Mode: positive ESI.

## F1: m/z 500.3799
87.0442:0.142 = C4H7O2+
89.0599:0.560 = C4H9O2+
95.0858:0.210 = C7H11+
111.1169:1.000 = C8H15+
117.0912:0.162 = C6H13O2+
133.0860:0.599 = C6H13O3+
169.1588:0.378 = C11H21O+
177.1119:0.150 = C8H17O4+
239.1490:0.315 = C10H23O6+
465.3426:0.161 = C24H49O8+
Interpretation: C24H54NO9+; most likely C24H50O9 as [M+NH4]+. No structure assigned. Likely class: Organooxygen compounds. Confidence 0.97. It comes off at 455 s.

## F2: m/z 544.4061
89.0597:0.158 = C4H9O2+
101.0597:0.182 = C5H9O2+
103.0755:0.672 = C5H11O2+
115.0757:0.219 = C6H11O2+
117.0911:1.000 = C6H13O2+
131.0706:0.100 = C6H11O3+
161.1178:0.250 = C8H17O3+
175.1331:0.341 = C9H19O3+
219.1592:0.204 = C11H23O4+
447.3494:0.130
Interpretation: C26H58NO10+; most likely C26H54O10 as [M+NH4]+. No structure assigned. Confidence 0.98. It comes off at 463 s.
Ranked candidates for C26H54O10 [M+NH4]+: CC(O)COC(C)COC(C)COC(C)COC(C)COC(C)COC(C)COC(C)COCCO (in silico) (15%) | CCOCC(O)COC(C)COC(C)COC(C)COC(C)COC(C)COC(C)COC(C)CO (5%) | CC(CO)OCC(C)OCC(C)OCC(C)OCC(C)OCC(C)OCC(C)OCC(C)OCCO (in silico) (5%) | none of these (75%)

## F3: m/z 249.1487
107.0856:0.096 = C8H11+
111.0442:0.060 = C6H7O2+
121.1013:0.103 = C9H13+
123.0442:0.075 = C7H7O2+
137.0599:0.402 = C8H9O2+
151.0756:0.323 = C9H11O2+
189.0913:0.169 = C12H13O2+
189.1272:0.060 = C13H17O+
231.1383:0.409 = C15H19O2+
249.1486:1.000 = precursor
Interpretation: Composition C15H21O3+; not identified further. Confidence 1.00. It comes off at 465 s.

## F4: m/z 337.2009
97.0285:0.232 = C5H5O2+
129.0546:0.047 = C6H9O3+
151.0756:0.299 = C9H11O2+
175.1119:0.055 = C12H15O+
189.1277:0.078 = C13H17O+
207.1382:0.153 = C13H19O2+
217.1224:0.037 = C14H17O2+
235.1331:0.715 = C14H19O3+
305.1735:0.086
337.2003:1.000 = precursor
Interpretation: C19H29O5+; most likely C19H28O5 as [M+H]+. No structure assigned. Confidence 0.83. It comes off at 466 s.

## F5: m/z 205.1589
81.0701:0.530 = C6H9+
95.0492:0.574 = C6H7O+
109.0649:0.356 = C7H9O+
119.0856:0.392 = C9H11+
123.1170:0.520 = C9H15+
131.0855:0.381 = C10H11+
145.1014:0.701 = C11H13+
147.1171:0.642 = C11H15+
187.1482:0.396 = C14H19+
205.1589:1.000 = precursor
Interpretation: Composition C14H21O+; not identified further. Confidence 1.00. It comes off at 466 s.

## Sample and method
Organism: Pseudo-nitzschia subpacifica
MS platform: Q-Exactive
Study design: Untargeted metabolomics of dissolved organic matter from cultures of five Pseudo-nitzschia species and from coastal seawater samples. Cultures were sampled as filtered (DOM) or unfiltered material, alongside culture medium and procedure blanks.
Extract: filtered (DOM)
Material: culture dissolved organic matter
Study: Pseudonitzschia Metabolomes
